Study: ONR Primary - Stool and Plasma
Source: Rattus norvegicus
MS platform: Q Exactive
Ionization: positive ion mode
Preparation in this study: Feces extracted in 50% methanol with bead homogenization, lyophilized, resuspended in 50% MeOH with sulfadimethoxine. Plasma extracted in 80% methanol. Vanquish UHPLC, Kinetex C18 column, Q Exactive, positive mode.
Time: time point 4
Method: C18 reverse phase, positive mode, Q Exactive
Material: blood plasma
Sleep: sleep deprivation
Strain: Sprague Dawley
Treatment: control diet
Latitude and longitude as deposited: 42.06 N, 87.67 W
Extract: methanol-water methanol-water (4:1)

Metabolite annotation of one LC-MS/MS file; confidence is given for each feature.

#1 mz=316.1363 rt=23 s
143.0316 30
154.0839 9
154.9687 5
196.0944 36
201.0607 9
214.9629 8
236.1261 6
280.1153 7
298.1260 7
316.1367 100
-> Ion C12H23NNaO7+, likely [M+Na]+ of C12H23NO7; structure open. Class: Carboxylic acids and derivatives.
Assigned peaks: 316.1367 = C12H23NNaO7+ (precursor) | 298.1260 = C12H21NNaO6+ (loss of H2O) | 236.1261 = C11H19NNaO3+ (loss of CH4O4) | 196.0944 = C8H15NNaO3+ (loss of C4H8O4) | 154.0839 = C6H13NNaO2+ (loss of C6H10O5) | 143.0316 = C4H8NaO4+ (loss of C8H15NO3)
Ranked candidates for C12H23NO7 [M+Na]+: CC(C)CC(NC(C=O)C(O)C(O)C(O)CO)C(=O)O 0.09 | CCC(C)C(NC(C=O)C(O)C(O)C(O)CO)C(=O)O (in silico) 0.08 | something else 0.83

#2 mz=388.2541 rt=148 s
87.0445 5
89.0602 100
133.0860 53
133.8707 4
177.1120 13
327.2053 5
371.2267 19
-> [M+NH4]+ of C16H34O9: Octaethylene glycol, OCCOCCOCCOCCOCCOCCOCCOCCO. Class: Organooxygen compounds.
Assigned peaks: 177.1120 = C8H17O4+ from *CCOCCOCCOCCO | 133.0860 = C6H13O3+ from *CCOCCOCCO | 89.0602 = C4H9O2+ from *CCOCCO | 87.0445 = C4H7O2+
Ranked candidates for C16H34O9 [M+NH4]+: Octaethylene glycol, OCCOCCOCCOCCOCCOCCOCCOCCO 0.90 | something else 0.10

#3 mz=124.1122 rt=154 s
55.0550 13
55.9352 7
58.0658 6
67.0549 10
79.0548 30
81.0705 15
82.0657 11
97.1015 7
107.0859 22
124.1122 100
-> Ion formula C8H14N+; adduct and structure open.
Assigned peaks: 124.1122 = C8H14N+ (precursor) | 107.0859 = C8H11+ (loss of NH3) | 97.1015 = C7H13+ (loss of HCN) | 82.0657 = C5H8N+ (loss of C3H6) | 81.0705 = C6H9+ (loss of C2H5N) | 79.0548 = C6H7+ (loss of C2H7N) | 67.0549 = C5H7+ (loss of C3H7N) | 58.0658 = C3H8N+ (loss of C5H6) | 55.0550 = C4H7+ (loss of C4H7N)

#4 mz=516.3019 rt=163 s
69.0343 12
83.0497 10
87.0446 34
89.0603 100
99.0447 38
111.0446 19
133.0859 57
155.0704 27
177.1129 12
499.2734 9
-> Tentative composition C22H46NO12+.
Assigned peaks: 177.1129 = C8H17O4+ | 155.0704 = C8H11O3+ | 133.0859 = C6H13O3+ | 111.0446 = C6H7O2+ | 99.0447 = C5H7O2+ | 89.0603 = C4H9O2+ | 87.0446 = C4H7O2+ | 83.0497 = C5H7O+ | 69.0343 = C4H5O+
Ranked candidates for C22H42O12 [M+NH4]+: OCCOCCOCCOCCOC1COC2C(OCCOCCOCCOCCO)COC12 0.28 | O=C(CCCCC(=O)OCCOCCOCCOCCO)OCCOCCOCCOCCO 0.06 | OCCOCCOCCOCCOCCOC1COC2C(OCCOCCOCCO)COC12 (in silico) 0.03 | something else 0.63

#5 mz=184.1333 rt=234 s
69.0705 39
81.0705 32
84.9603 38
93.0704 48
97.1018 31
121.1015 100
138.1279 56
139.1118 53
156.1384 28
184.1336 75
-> Ion formula C10H18NO2+; adduct and structure open.
Assigned peaks: 184.1336 = C10H18NO2+ (precursor) | 156.1384 = C9H18NO+ (loss of CO) | 139.1118 = C9H15O+ (loss of CH3NO) | 138.1279 = C9H16N+ (loss of CH2O2) | 121.1015 = C9H13+ (loss of CH5NO2) | 97.1018 = C7H13+ (loss of C3H5NO2) | 93.0704 = C7H9+ (loss of C3H9NO2) | 81.0705 = C6H9+ (loss of C4H9NO2) | 69.0705 = C5H9+ (loss of C5H9NO2)
Ranked candidates: azacycloundecane-2,11-dione, O=C1CCCCCCCCC(=O)N1 as [M+H]+ 0.08 | 10-amino-10-oxodecanoic acid, NC(=O)CCCCCCCCC(=O)O as [M+H-H2O]+ 0.05 | something else 0.87

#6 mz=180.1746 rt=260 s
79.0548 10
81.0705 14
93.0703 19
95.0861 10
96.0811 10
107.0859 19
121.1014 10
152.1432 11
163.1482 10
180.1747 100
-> Ion formula C12H22N+; adduct and structure open. Possibly formed in the source.
Assigned peaks: 180.1747 = C12H22N+ (precursor) | 163.1482 = C12H19+ (loss of NH3) | 152.1432 = C10H18N+ (loss of C2H4) | 121.1014 = C9H13+ (loss of C3H9N) | 107.0859 = C8H11+ (loss of C4H11N) | 96.0811 = C6H10N+ (loss of C6H12) | 95.0861 = C7H11+ (loss of C5H11N) | 93.0703 = C7H9+ (loss of C5H13N) | 81.0705 = C6H9+ (loss of C6H13N) | 79.0548 = C6H7+ (loss of C6H15N)

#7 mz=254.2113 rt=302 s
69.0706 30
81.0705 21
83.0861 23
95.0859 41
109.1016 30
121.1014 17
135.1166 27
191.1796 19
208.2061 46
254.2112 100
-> Ion formula C15H28NO2+; adduct and structure open.
Assigned peaks: 254.2112 = C15H28NO2+ (precursor) | 208.2061 = C14H26N+ (loss of CH2O2) | 191.1796 = C14H23+ (loss of CH5NO2) | 135.1166 = C10H15+ (loss of C5H13NO2) | 121.1014 = C9H13+ (loss of C6H15NO2) | 109.1016 = C8H13+ (loss of C7H15NO2) | 95.0859 = C7H11+ (loss of C8H17NO2) | 83.0861 = C6H11+ (loss of C9H17NO2) | 81.0705 = C6H9+ (loss of C9H19NO2) | 69.0706 = C5H9+ (loss of C10H19NO2)

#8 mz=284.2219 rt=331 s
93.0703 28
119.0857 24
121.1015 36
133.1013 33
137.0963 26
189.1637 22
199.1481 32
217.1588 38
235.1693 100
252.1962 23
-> Ion formula C16H30NO3+; adduct and structure open.
Assigned peaks: 252.1962 = C15H26NO2+ (loss of CH4O) | 235.1693 = C15H23O2+ (loss of CH7NO) | 217.1588 = C15H21O+ (loss of CH9NO2) | 199.1481 = C15H19+ (loss of CH11NO3) | 189.1637 = C14H21+ (loss of C2H9NO3) | 137.0963 = C9H13O+ (loss of C7H17NO2) | 133.1013 = C10H13+ (loss of C6H17NO3) | 121.1015 = C9H13+ (loss of C7H17NO3) | 119.0857 = C9H11+ (loss of C7H19NO3) | 93.0703 = C7H9+ (loss of C9H21NO3)

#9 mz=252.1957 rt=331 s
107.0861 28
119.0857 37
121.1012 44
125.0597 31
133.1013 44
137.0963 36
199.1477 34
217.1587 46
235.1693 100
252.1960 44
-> Ion formula C15H26NO2+; adduct and structure open. May be an in-source fragment of 8.
Assigned peaks: 252.1960 = C15H26NO2+ (precursor) | 235.1693 = C15H23O2+ (loss of NH3) | 217.1587 = C15H21O+ (loss of H2O + NH3) | 199.1477 = C15H19+ (loss of 2 H2O + NH3) | 137.0963 = C9H13O+ (loss of C6H13NO) | 133.1013 = C10H13+ (loss of C5H13NO2) | 125.0597 = C7H9O2+ (loss of C8H17N) | 121.1012 = C9H13+ (loss of C6H13NO2) | 119.0857 = C9H11+ (loss of C6H15NO2) | 107.0861 = C8H11+ (loss of C7H15NO2)

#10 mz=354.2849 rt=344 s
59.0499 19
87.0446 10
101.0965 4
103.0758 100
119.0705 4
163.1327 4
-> Ion C17H40NO6+, likely [M+NH4]+ of C17H36O6; structure open. Class: Organooxygen compounds.
Assigned peaks: 103.0758 = C5H11O2+ | 87.0446 = C4H7O2+ | 59.0499 = C3H7O+
Ranked candidates for C17H36O6 [M+NH4]+: CCCCOCCOCCOCOCCOCCOCCCC 0.42 | something else 0.58

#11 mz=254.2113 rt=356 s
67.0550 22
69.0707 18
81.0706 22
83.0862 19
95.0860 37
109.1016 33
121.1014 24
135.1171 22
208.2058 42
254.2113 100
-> Ion formula C15H28NO2+; adduct and structure open.
Assigned peaks: 254.2113 = C15H28NO2+ (precursor) | 208.2058 = C14H26N+ (loss of CH2O2) | 135.1171 = C10H15+ (loss of C5H13NO2) | 121.1014 = C9H13+ (loss of C6H15NO2) | 109.1016 = C8H13+ (loss of C7H15NO2) | 95.0860 = C7H11+ (loss of C8H17NO2) | 83.0862 = C6H11+ (loss of C9H17NO2) | 81.0706 = C6H9+ (loss of C9H19NO2) | 69.0707 = C5H9+ (loss of C10H19NO2) | 67.0550 = C5H7+ (loss of C10H21NO2)

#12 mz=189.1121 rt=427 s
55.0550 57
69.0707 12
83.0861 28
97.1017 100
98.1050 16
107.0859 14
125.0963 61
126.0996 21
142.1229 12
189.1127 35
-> Ion C9H17O4+, likely [M+H]+ of C9H16O4; structure open. Class: Fatty Acyls.
Assigned peaks: 189.1127 = C9H17O4+ (precursor) | 125.0963 = C8H13O+ (loss of CH2O2 + H2O) | 107.0859 = C8H11+ (loss of CH6O4) | 97.1017 = C7H13+ (loss of C2H4O4) | 83.0861 = C6H11+ (loss of C3H6O4) | 69.0707 = C5H9+ (loss of C4H8O4) | 55.0550 = C4H7+ (loss of C5H10O4)
Ranked candidates for C9H16O4 [M+H]+: Azelaic acid, O=C(O)CCCCCCCC(=O)O 0.35 | 3-ethylheptanedioic acid, CCC(CCCC(=O)O)CC(=O)O 0.03 | 3,4-dimethylheptanedioic acid, CC(CCC(=O)O)C(C)CC(=O)O 0.03 | something else 0.59

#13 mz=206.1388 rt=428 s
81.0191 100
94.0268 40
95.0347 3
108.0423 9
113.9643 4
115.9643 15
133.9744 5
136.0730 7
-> Ion formula C9H20NO4+; adduct and structure open. Another ion of the same compound would help confirm this.
Assigned peaks: 81.0191 = CH5O4+ (loss of C8H15N)

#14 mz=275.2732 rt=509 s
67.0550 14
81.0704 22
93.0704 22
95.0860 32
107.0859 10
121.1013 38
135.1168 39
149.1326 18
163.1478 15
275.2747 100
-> Ion formula C20H35+; adduct and structure open.
Assigned peaks: 275.2747 = C20H35+ (precursor) | 163.1478 = C12H19+ (loss of C8H16) | 149.1326 = C11H17+ (loss of C9H18) | 135.1168 = C10H15+ (loss of C10H20) | 121.1013 = C9H13+ (loss of C11H22) | 107.0859 = C8H11+ (loss of C12H24) | 95.0860 = C7H11+ (loss of C13H24) | 93.0704 = C7H9+ (loss of C13H26) | 81.0704 = C6H9+ (loss of C14H26) | 67.0550 = C5H7+
Ranked candidates for C20H36O [M+H-H2O]+: icosa-9,11,14-trien-8-ol, CCCCCC=CCC=CC=CC(O)CCCCCCC 0.06 | 6R,7S-Epoxy-3Z,9Z-eicosadiene, CCC=CCC1OC1CC=CCCCCCCCCCC 0.04 | something else 0.90
